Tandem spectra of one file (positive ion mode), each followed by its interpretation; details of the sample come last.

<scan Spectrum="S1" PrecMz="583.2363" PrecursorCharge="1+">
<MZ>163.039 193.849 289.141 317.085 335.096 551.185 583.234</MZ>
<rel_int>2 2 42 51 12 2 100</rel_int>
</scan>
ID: C26H40NaO13+; most likely C26H40O13 as [M+Na]+. No structure assigned. RT 5.6 min.
Peaks: 583.234: C26H40NaO13+ precursor | 335.096: C11H20NaO10+ | 317.085: C11H18NaO9+ | 289.141: C15H22NaO4+ | 163.039: C9H7O3+

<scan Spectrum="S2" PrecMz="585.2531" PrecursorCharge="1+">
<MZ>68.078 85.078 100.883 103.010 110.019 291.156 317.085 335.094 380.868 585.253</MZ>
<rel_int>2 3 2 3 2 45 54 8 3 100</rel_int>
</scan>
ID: The ion is C26H42NaO13+. RT 5.7 min.
Peaks: 585.253: C26H42NaO13+ precursor | 335.094: C11H20NaO10+ | 317.085: C11H18NaO9+ | 291.156: C15H24NaO4+

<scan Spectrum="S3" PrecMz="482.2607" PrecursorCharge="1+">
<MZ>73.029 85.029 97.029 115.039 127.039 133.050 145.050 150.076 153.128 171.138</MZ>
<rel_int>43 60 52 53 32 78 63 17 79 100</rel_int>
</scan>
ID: C21H40NO11+; most likely C21H36O11 as [M+NH4]+. No structure assigned. RT 5.7 min.
Peaks: 171.138: C10H19O2+ | 153.128: C10H17O+ | 150.076: C5H12NO4+ | 145.050: C6H9O4+ | 133.050: C5H9O4+ | 127.039: C6H7O3+ | 115.039: C5H7O3+ | 97.029: C5H5O2+ | 85.029: C4H5O2+ | 73.029: C3H5O2+

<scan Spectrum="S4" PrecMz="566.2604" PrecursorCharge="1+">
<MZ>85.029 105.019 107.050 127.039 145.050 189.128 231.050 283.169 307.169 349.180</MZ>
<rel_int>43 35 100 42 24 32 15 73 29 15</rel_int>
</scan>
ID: C28H40NO11+; most likely C28H36O11 as [M+NH4]+. No structure assigned. RT 5.8 min.
Chance of each structure for C28H36O11 [M+NH4]+: 0.16 O=C(O)CC(=O)OCC1OC(OC(CCCCc2ccc(O)cc2)CCc2ccc(O)cc2)C(O)C(O)C1O (in silico) | 0.84 something else
Peaks: 307.169: C21H23O2+ | 283.169: C19H23O2+ | 231.050: C9H11O7+ | 189.128: C13H17O+ | 145.050: C6H9O4+ | 127.039: C6H7O3+ | 107.050: C7H7O+ | 105.019: C3H5O4+ | 85.029: C4H5O2+

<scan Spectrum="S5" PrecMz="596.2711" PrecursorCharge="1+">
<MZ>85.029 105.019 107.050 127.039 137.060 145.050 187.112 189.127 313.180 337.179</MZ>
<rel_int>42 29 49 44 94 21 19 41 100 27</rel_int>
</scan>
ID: C29H42NO12+; most likely C29H38O12 as [M+NH4]+. No structure assigned. RT 5.8 min.
Peaks: 337.179: C22H25O3+ | 313.180: C20H25O3+ | 189.127: C13H17O+ | 187.112: C13H15O+ | 145.050: C6H9O4+ | 137.060: C8H9O2+ | 127.039: C6H7O3+ | 107.050: C7H7O+ | 105.019: C3H5O4+ | 85.029: C4H5O2+

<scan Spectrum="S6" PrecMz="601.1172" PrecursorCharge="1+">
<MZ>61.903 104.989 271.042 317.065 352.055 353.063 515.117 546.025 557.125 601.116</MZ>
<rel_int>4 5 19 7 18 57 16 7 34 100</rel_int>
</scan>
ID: C26H26NaO15+; most likely C26H26O15 as [M+Na]+. No structure assigned. Class: Flavonoids. RT 5.9 min.
Chance of each structure for C26H26O15 [M+Na]+: 0.11 COc1cc(O)c2c(=O)c(OC3OC(COC(=O)CC(=O)O)C(O)C(O)C3O)c(-c3ccc(O)c(OC)c3)oc2c1 (in silico) | 0.89 something else
Peaks: 601.116: C26H26NaO15+ precursor | 557.125: C25H26NaO13+ (loss of CO2) | 515.117: C23H24NaO12+ (loss of C3H2O3) | 353.063: C17H14NaO7+ | 352.055: C17H13NaO7+• | 317.065: C16H13O7+ | 271.042: C9H12NaO8+

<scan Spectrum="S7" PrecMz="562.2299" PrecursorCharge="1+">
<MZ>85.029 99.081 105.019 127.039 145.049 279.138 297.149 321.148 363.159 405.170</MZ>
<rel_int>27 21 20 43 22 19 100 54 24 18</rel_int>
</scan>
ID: C28H36NO11+; most likely C28H32O11 as [M+NH4]+. No structure assigned. RT 6.1 min.
Peaks: 405.170: C25H25O5+ (loss of C3H11NO6) | 363.159: C23H23O4+ (loss of C5H13NO7) | 321.148: C21H21O3+ | 297.149: C19H21O3+ | 279.138: C19H19O2+ | 145.049: C6H9O4+ | 127.039: C6H7O3+ | 105.019: C3H5O4+ | 99.081: C6H11O+ | 85.029: C4H5O2+

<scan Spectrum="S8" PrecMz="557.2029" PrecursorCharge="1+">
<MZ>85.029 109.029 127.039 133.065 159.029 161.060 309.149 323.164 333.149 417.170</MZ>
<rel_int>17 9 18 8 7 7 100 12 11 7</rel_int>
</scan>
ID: The ion is C29H33O11+. RT 6.2 min.
Peaks: 417.170: C26H25O5+ (loss of C3H8O6) | 333.149: C22H21O3+ | 323.164: C21H23O3+ | 309.149: C20H21O3+ | 161.060: C10H9O2+ | 159.029: C6H7O5+ | 133.065: C9H9O+ | 127.039: C6H7O3+ | 109.029: C6H5O2+ | 85.029: C4H5O2+

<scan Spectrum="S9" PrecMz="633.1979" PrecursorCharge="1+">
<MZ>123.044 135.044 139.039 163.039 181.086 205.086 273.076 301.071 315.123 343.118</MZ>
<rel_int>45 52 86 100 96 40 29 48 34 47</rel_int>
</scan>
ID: C34H33O12+; most likely C34H32O12 as [M+H]+. No structure assigned. RT 6.3 min.
Peaks: 343.118: C19H19O6+ | 315.123: C18H19O5+ | 301.071: C16H13O6+ | 273.076: C15H13O5+ | 205.086: C12H13O3+ | 181.086: C10H13O3+ | 163.039: C9H7O3+ | 139.039: C7H7O3+ | 135.044: C8H7O2+ | 123.044: C7H7O2+

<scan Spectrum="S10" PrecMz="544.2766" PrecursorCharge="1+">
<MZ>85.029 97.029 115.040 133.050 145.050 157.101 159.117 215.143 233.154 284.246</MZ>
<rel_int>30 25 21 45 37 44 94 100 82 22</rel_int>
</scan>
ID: C26H42NO11+; most likely C26H38O11 as [M+NH4]+. No structure assigned. RT 6.4 min.
Peaks: 233.154: C15H21O2+ | 215.143: C15H19O+ | 159.117: C12H15+ | 157.101: C12H13+ | 145.050: C6H9O4+ | 133.050: C5H9O4+ | 115.040: C5H7O3+ | 97.029: C5H5O2+ | 85.029: C4H5O2+

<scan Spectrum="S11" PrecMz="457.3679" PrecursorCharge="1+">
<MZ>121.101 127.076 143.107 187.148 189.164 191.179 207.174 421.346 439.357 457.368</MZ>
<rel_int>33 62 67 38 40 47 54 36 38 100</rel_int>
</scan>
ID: The ion is C30H49O3+. RT 6.9 min.
Peaks: 457.368: C30H49O3+ precursor | 439.357: C30H47O2+ (loss of H2O) | 421.346: C30H45O+ (loss of 2 H2O) | 207.174: C14H23O+ | 191.179: C14H23+ | 189.164: C14H21+ | 187.148: C14H19+ | 143.107: C8H15O2+ | 127.076: C7H11O2+ | 121.101: C9H13+

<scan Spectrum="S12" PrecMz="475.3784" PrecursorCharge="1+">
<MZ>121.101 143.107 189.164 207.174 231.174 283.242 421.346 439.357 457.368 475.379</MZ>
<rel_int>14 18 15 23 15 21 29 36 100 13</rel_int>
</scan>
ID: The ion is C30H51O4+. RT 6.9 min.
Peaks: 475.379: C30H51O4+ precursor | 457.368: C30H49O3+ (loss of H2O) | 439.357: C30H47O2+ (loss of 2 H2O) | 421.346: C30H45O+ (loss of 3 H2O) | 283.242: C21H31+ (loss of C9H20O4) | 231.174: C16H23O+ | 207.174: C14H23O+ | 189.164: C14H21+ | 143.107: C8H15O2+ | 121.101: C9H13+

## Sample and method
Organism: Betula populifolia
MS platform: Orbitrap Fusion
Sample: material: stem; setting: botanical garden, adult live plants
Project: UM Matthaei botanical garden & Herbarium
